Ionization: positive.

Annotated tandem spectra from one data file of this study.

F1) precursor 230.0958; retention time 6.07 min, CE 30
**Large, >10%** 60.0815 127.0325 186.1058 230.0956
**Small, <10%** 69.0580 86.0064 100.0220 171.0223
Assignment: [M+H]+, C9H15N3O2S, C[N+](C)(C)C(Cc1c[nH]c(=S)[nH]1)C(=O)[O-], Ergothioneine [level 2].
Annotated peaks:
- 60.0815 = C3H10N+ protonated trimethylamine
- 86.0064 = C3H4NS+
- 100.0220 = C4H6NS+
- 127.0325 = C5H7N2S+
- 171.0223 = C6H7N2O2S+ (loss of C3H9N)
- 186.1058 = C8H16N3S+ (loss of CO2)
- 230.0956 = C9H16N3O2S+ precursor

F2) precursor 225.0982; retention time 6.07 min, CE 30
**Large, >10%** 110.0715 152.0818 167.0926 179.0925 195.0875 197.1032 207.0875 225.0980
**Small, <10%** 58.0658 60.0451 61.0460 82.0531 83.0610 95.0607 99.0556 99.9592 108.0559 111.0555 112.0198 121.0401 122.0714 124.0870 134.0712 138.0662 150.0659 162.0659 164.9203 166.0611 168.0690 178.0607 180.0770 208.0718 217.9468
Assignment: Ion C9H13N4O3+, likely [M+H]+ of C9H12N4O3; structure open. Class: Carboxylic acids and derivatives. Estimated probability 0.97.
Chance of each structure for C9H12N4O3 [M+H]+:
- O=C1NC(Cc2cnc[nH]2)C(=O)NC1CO (in silico) (15%)
- other (85%)
Annotated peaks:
- 58.0658 = C3H8N+
- 60.0451 = C2H6NO+
- 95.0607 = C5H7N2+
- 99.0556 = C4H7N2O+
- 108.0559 = C5H6N3+
- 110.0715 = C5H8N3+
- 122.0714 = C6H8N3+
- 134.0712 = C7H8N3+ (loss of C2H5NO3)
- 138.0662 = C6H8N3O+ (loss of C3H5NO2)
- 150.0659 = C7H8N3O+ (loss of C2H5NO2)
- 152.0818 = C7H10N3O+ (loss of C2H3NO2)
- 162.0659 = C8H8N3O+ (loss of CH5NO2)
- 166.0611 = C7H8N3O2+ (loss of C2H5NO)
- 167.0926 = C7H11N4O+ (loss of C2H2O2)
- 178.0607 = C8H8N3O2+ (loss of CH5NO)
- 179.0925 = C8H11N4O+ (loss of CH2O2)
- 180.0770 = C8H10N3O2+ (loss of CH3NO)
- 195.0875 = C8H11N4O2+ (loss of CH2O)
- 197.1032 = C8H13N4O2+ (loss of CO)
- 207.0875 = C9H11N4O2+ (loss of H2O)
- 208.0718 = C9H10N3O3+ (loss of NH3)
- 225.0980 = C9H13N4O3+ precursor

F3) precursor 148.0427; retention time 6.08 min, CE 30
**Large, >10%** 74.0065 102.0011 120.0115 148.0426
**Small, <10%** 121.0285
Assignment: Ion formula C5H10NO2S+; adduct and structure open. Class: Carboxylic acids and derivatives. Estimated probability 0.99.
Annotated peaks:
- 74.0065 = C2H4NS+ (loss of C3H6O2)
- 102.0011 = C3H4NOS+ (loss of C2H6O)
- 120.0115 = C3H6NO2S+ (loss of C2H4)
- 148.0426 = C5H10NO2S+ precursor

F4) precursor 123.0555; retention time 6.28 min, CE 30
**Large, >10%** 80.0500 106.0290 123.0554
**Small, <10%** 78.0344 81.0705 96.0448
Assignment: Ion formula C6H7N2O+; adduct and structure open. Estimated probability 1.00.
Annotated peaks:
- 78.0344 = C5H4N+ (loss of CH3NO)
- 80.0500 = C5H6N+ (loss of HNCO)
- 96.0448 = C5H6NO+ (loss of HCN)
- 106.0290 = C6H4NO+ (loss of NH3)
- 123.0554 = C6H7N2O+ precursor

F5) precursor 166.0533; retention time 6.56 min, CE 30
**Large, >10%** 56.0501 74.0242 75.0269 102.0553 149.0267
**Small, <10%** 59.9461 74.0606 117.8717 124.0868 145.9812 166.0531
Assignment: Neutral formula C5H11NO3S ([M+H]+); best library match Methionine sulfoxide, SMILES CS(=O)CCC(N)C(=O)O.
Annotated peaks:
- 56.0501 = C3H6N+
- 74.0242 = C2H4NO2+ (loss of C3H8OS)
- 74.0606 = C3H8NO+ (loss of C2H4O2S)
- 102.0553 = C4H8NO2+ (loss of CH4OS)
- 149.0267 = C5H9O3S+ (loss of NH3)
- 166.0531 = C5H12NO3S+ precursor

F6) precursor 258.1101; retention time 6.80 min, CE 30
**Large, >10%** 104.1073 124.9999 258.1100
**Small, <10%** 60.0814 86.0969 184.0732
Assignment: [M]+, C8H21NO6P, C[N+](C)(C)CCOP(=O)(O)OCC(O)CO, Glycero-3-phosphocholine [level 2] Stereochemistry is not determined. (Glycerophospholipids).
Annotated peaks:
- 60.0814 = C3H10N+
- 86.0969 = C5H12N+
- 104.1073 = C5H14NO+
- 124.9999 = C2H6O4P+
- 184.0732 = C5H15NO4P+ (loss of C3H6O2)
- 258.1100 = C8H21NO6P+ precursor

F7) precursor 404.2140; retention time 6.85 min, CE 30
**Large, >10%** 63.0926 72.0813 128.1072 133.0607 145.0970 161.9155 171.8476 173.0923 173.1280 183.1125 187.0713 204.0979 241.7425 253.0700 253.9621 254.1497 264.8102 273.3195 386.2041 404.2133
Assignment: Ion C16H30N5O7+, likely [M+H]+ of C16H29N5O7; structure open. Estimated probability 0.99.
Chance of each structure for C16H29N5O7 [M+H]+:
- CC(NC(=O)C(NC(=O)C(N)C(C)C)C(C)O)C(=O)NC(CC(N)=O)C(=O)O (in silico) (15%)
- other (85%)
Annotated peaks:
- 72.0813 = C4H10N+
- 128.1072 = C7H14NO+
- 133.0607 = C4H9N2O3+
- 145.0970 = C6H13N2O2+
- 173.0923 = C7H13N2O3+
- 173.1280 = C8H17N2O2+
- 183.1125 = C9H15N2O2+
- 187.0713 = C7H11N2O4+
- 204.0979 = C7H14N3O4+
- 254.1497 = C12H20N3O3+
- 386.2041 = C16H28N5O6+ (loss of H2O)
- 404.2133 = C16H30N5O7+ precursor

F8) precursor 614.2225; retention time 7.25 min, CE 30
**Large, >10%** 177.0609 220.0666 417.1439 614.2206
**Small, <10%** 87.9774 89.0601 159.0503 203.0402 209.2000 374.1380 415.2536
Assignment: Unknown.
